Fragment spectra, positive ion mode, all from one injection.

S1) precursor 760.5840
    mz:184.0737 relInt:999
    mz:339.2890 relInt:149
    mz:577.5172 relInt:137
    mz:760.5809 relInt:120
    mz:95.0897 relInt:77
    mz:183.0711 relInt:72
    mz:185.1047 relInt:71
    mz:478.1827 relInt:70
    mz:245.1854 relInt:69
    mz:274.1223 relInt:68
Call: PC 34:1, C42H82NO8P, [M+H]+; phosphatidylcholine by its class-specific fragments. Retention 7.4 min.
Fragment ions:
339.2890: C21H39O3+
577.5172: C37H69O4+
760.5809: C42H83NO8P+ (precursor)

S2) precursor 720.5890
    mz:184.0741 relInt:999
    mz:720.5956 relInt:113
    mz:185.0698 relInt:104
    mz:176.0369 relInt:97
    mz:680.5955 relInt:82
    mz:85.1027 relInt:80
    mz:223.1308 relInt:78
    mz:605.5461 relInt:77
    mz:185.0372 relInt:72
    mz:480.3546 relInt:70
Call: ether phosphatidylcholine; PC O-32:0; C40H82NO7P; [M+H]+. Retention 12.1 min.
Fragment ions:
605.5461: C39H73O4+
720.5956: C40H83NO7P+ (precursor)

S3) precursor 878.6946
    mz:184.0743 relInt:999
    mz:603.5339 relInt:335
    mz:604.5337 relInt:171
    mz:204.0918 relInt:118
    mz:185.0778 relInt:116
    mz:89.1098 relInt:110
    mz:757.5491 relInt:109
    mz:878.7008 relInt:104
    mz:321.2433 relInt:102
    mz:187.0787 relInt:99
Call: ether phosphatidylcholine; PC O-44:5; C52H96NO7P; [M+H]+. Retention 8.1 min.
Fragment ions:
321.2433: C20H33O3+
603.5339: C39H71O4+
878.7008: C52H97NO7P+ (precursor)

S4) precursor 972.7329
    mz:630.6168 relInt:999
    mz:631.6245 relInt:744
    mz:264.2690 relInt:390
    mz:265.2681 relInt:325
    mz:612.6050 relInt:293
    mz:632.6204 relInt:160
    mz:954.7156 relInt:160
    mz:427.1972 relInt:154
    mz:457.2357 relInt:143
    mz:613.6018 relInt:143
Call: Ion C54H102NO13+, likely [M+H]+ of C54H101NO13; structure open. Likely class: Sphingolipids. (p = 0.99). Retention 6.9 min.
Fragment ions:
264.2690: C18H34N+
427.1972: C21H31O9+
457.2357: C30H33O4+
612.6050: C42H78NO+
630.6168: C42H80NO2+

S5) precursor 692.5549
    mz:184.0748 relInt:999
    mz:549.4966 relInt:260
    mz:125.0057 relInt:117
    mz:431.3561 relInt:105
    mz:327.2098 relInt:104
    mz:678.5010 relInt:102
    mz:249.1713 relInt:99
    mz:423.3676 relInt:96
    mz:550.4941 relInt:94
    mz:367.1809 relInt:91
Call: Level 3: PC O-30:0 | C38H78NO7P | [M+H]+. Retention 9.9 min.
Fragment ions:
549.4966: C32H70O4P+
550.4941: C31H69NO4P+

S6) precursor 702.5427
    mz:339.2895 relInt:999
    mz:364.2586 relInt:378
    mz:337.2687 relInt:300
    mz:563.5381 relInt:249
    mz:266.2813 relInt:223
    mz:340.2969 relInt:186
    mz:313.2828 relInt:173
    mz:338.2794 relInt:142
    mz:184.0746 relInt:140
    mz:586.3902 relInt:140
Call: Composition C39H77NO7P+; not identified further. Likely class: Glycerophospholipids. (p = 0.97). Retention 11.9 min.
Fragment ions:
338.2794: C17H41NO3P+
339.2895: C21H39O3+
364.2586: C18H39NO4P+
563.5381: C37H71O3+

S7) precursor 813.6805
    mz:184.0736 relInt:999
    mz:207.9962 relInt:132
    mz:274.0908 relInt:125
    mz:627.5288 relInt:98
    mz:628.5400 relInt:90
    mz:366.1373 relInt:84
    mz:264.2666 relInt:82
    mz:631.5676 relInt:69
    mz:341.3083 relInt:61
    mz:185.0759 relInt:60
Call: SM 42:2;O2, C47H93N2O6P, [M+H]+; sphingomyelin by its class-specific fragments. Retention 7.7 min.
Fragment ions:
264.2666: C18H34N+
628.5400: C37H75NO4P+

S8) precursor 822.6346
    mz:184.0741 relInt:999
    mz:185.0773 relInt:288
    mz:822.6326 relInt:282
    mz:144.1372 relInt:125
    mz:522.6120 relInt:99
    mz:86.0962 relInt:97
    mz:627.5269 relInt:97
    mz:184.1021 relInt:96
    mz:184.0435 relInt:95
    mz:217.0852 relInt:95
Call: [M+H]+ of PC O-40:5, C48H88NO7P (rule-based lipid annotation). Retention 7.6 min.
Fragment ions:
86.0962: C5H12N+
144.1372: C8H18NO+
217.0852: C13H13O3+
822.6326: C48H89NO7P+ (precursor)

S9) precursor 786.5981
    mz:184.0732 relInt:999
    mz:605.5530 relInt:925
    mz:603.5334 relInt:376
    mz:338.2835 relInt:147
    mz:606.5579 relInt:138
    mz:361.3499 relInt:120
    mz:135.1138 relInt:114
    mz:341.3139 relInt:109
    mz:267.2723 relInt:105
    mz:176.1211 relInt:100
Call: phosphatidylcholine; PC 36:2; C44H84NO8P; [M+H]+. Retention 7.1 min.
Fragment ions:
603.5334: C39H71O4+

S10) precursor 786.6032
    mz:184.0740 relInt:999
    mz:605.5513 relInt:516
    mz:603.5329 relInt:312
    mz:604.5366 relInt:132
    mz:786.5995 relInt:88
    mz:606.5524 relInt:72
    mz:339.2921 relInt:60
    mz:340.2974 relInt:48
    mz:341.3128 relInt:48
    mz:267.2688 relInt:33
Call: Lipid: PC 36:2 (C44H84NO8P, [M+H]+). Retention 7.8 min.
Fragment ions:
603.5329: C39H71O4+
605.5513: C39H73O4+
786.5995: C44H85NO8P+ (precursor)

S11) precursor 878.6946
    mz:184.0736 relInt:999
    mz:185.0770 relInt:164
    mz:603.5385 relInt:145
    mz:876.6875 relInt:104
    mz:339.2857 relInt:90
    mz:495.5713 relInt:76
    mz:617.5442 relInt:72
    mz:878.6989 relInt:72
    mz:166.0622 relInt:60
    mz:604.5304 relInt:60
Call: Level 3: PC O-44:5 | C52H96NO7P | [M+H]+. Retention 8.8 min.
Fragment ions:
166.0622: C5H13NO3P+
604.5304: C38H70NO4+
878.6989: C52H97NO7P+ (precursor)

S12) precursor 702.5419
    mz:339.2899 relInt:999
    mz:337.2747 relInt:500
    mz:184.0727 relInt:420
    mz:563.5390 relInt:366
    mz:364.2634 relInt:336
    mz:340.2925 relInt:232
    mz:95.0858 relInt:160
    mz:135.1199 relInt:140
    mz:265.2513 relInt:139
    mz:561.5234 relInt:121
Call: Composition C39H77NO7P+; not identified further. Likely class: Glycerophospholipids. (p = 0.98). Retention 13.3 min.
Fragment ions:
95.0858: C7H11+
265.2513: C18H33O+
337.2747: C21H37O3+
339.2899: C21H39O3+
364.2634: C25H34NO+
561.5234: C37H69O3+
563.5390: C37H71O3+

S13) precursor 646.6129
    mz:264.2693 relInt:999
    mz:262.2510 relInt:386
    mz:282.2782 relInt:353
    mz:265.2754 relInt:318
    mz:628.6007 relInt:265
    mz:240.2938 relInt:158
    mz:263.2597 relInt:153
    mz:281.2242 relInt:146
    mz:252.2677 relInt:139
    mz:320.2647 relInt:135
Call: Cer 42:3;O2, C42H79NO3, [M+H]+; ceramide by its class-specific fragments. Retention 12.9 min.
Fragment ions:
252.2677: C17H34N+
262.2510: C18H32N+
264.2693: C18H34N+
281.2242: C21H29+
282.2782: C18H36NO+
628.6007: C42H78NO2+ (H2O lost)

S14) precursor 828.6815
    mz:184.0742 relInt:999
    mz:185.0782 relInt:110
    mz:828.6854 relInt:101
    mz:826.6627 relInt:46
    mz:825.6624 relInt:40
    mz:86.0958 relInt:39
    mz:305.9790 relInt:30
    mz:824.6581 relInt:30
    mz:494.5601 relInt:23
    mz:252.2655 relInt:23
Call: Level 3: PC O-40:2 | C48H94NO7P | [M+H]+. Retention 9.0 min.

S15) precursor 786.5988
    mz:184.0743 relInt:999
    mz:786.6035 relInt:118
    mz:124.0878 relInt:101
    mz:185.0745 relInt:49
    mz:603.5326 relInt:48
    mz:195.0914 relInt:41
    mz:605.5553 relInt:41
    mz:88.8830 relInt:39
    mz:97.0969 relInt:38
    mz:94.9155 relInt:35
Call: Composition C44H85NO8P+; not identified further. Likely class: Glycerophospholipids. (p = 0.99). Retention 11.0 min.
Fragment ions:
603.5326: C39H71O4+
786.6035: C44H85NO8P+ (precursor)

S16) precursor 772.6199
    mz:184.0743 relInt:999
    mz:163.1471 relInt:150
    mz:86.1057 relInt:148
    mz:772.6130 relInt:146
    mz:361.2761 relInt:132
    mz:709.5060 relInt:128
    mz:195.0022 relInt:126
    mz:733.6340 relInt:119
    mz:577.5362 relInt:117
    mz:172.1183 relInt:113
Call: Lipid: PC O-36:2 (C44H86NO7P, [M+H]+). Retention 11.8 min.
Fragment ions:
163.1471: C12H19+
361.2761: C26H35N+•
577.5362: C41H69O+
772.6130: C44H87NO7P+ (precursor)

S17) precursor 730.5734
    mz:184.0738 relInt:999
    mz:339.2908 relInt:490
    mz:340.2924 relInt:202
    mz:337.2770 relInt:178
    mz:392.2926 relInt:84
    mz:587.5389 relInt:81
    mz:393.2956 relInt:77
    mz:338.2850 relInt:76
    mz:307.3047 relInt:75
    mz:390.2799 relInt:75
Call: Composition C41H81NO7P+; not identified further. Likely class: Glycerophospholipids. (p = 1.00). Retention 7.8 min.
Fragment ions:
337.2770: C24H35N+•
338.2850: C24H36N+
339.2908: C21H39O3+
390.2799: C27H36NO+
587.5389: C39H71O3+

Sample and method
Acquired on: maXis
Run details: run type: blank
Dataset: WinCF pH Experiments
Tags: cystic fibrosis
Repository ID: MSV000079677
